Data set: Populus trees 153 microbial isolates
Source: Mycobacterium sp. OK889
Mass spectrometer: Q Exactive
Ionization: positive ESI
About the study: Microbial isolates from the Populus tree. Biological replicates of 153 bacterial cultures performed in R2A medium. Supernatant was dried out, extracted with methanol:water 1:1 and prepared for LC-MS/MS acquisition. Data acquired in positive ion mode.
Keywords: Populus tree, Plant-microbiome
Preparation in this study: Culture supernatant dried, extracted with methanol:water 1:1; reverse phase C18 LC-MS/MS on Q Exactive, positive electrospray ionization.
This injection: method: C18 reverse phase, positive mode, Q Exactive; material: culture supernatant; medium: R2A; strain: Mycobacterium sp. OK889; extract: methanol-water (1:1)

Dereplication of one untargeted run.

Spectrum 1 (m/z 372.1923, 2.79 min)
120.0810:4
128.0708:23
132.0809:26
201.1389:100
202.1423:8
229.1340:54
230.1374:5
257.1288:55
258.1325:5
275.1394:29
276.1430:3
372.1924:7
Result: Ion C20H26N3O4+, likely [M+H]+ of C20H25N3O4; structure open. Class: Carboxylic acids and derivatives. Confidence 0.98.
Peaks: 128.0708 C6H10NO2+; 132.0809 C9H10N+; 201.1389 C13H17N2+; 229.1340 C14H17N2O+; 257.1288 C15H17N2O2+; 275.1394 C15H19N2O3+; 372.1924 C20H26N3O4+ (precursor)

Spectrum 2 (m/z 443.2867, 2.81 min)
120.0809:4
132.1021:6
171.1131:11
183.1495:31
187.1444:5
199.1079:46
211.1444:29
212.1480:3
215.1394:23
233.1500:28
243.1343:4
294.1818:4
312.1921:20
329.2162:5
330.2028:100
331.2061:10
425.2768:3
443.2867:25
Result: Ion C21H39N4O6+, likely [M+H]+ of C21H38N4O6; structure open. Class: Polypeptides. Confidence 1.00.
Peaks: 132.1021 C6H14NO2+; 171.1131 C8H15N2O2+; 183.1495 C10H19N2O+; 187.1444 C9H19N2O2+; 199.1079 C9H15N2O3+; 211.1444 C11H19N2O2+; 215.1394 C10H19N2O3+; 233.1500 C10H21N2O4+; 243.1343 C11H19N2O4+; 312.1921 C15H26N3O4+; 330.2028 C15H28N3O5+; 443.2867 C21H39N4O6+ (precursor)

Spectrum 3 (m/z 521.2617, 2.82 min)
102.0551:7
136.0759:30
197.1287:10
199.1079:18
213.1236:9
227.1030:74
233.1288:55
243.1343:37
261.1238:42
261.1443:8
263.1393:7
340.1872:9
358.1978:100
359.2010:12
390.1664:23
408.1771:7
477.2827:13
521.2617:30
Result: Ion C25H37N4O8+, likely [M+H]+ of C25H36N4O8; structure open. Confidence 0.98.
Peaks: 102.0551 C4H8NO2+; 197.1287 C10H17N2O2+; 199.1079 C9H15N2O3+; 213.1236 C10H17N2O3+; 227.1030 C10H15N2O4+; 233.1288 C13H17N2O2+; 243.1343 C11H19N2O4+; 261.1238 C14H17N2O3+; 261.1443 C11H21N2O5+; 263.1393 C14H19N2O3+; 340.1872 C16H26N3O5+; 358.1978 C16H28N3O6+; 390.1664 C19H24N3O6+; 408.1771 C19H26N3O7+; 521.2617 C25H37N4O8+ (precursor)

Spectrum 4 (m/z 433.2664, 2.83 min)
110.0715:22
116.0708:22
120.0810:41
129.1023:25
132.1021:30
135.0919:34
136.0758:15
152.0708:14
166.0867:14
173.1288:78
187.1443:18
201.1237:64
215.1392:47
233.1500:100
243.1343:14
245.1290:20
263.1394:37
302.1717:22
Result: Ion C19H37N4O7+, likely [M+H]+ of C19H36N4O7; structure open. Confidence 0.95.
Peaks: 110.0715 C5H8N3+; 116.0708 C5H10NO2+; 132.1021 C6H14NO2+; 135.0919 C8H11N2+; 152.0708 C8H10NO2+; 166.0867 C9H12NO2+; 173.1288 C8H17N2O2+; 187.1443 C9H19N2O2+; 201.1237 C9H17N2O3+; 215.1392 C10H19N2O3+; 233.1500 C10H21N2O4+; 243.1343 C11H19N2O4+; 302.1717 C13H24N3O5+

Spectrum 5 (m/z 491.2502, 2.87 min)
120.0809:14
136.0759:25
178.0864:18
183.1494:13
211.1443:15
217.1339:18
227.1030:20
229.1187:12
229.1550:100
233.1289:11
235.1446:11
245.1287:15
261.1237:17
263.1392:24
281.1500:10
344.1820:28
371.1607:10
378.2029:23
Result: Ion C24H35N4O7+, likely [M+H]+ of C24H34N4O7; structure open. Confidence 0.96.
Peaks: 178.0864 C10H12NO2+; 183.1494 C10H19N2O+; 211.1443 C11H19N2O2+; 217.1339 C13H17N2O+; 227.1030 C10H15N2O4+; 229.1187 C10H17N2O4+; 229.1550 C11H21N2O3+; 233.1289 C13H17N2O2+; 235.1446 C13H19N2O2+; 245.1287 C14H17N2O2+; 261.1237 C14H17N2O3+; 263.1392 C14H19N2O3+; 281.1500 C14H21N2O4+; 344.1820 C15H26N3O6+; 371.1607 C20H23N2O5+; 378.2029 C19H28N3O5+
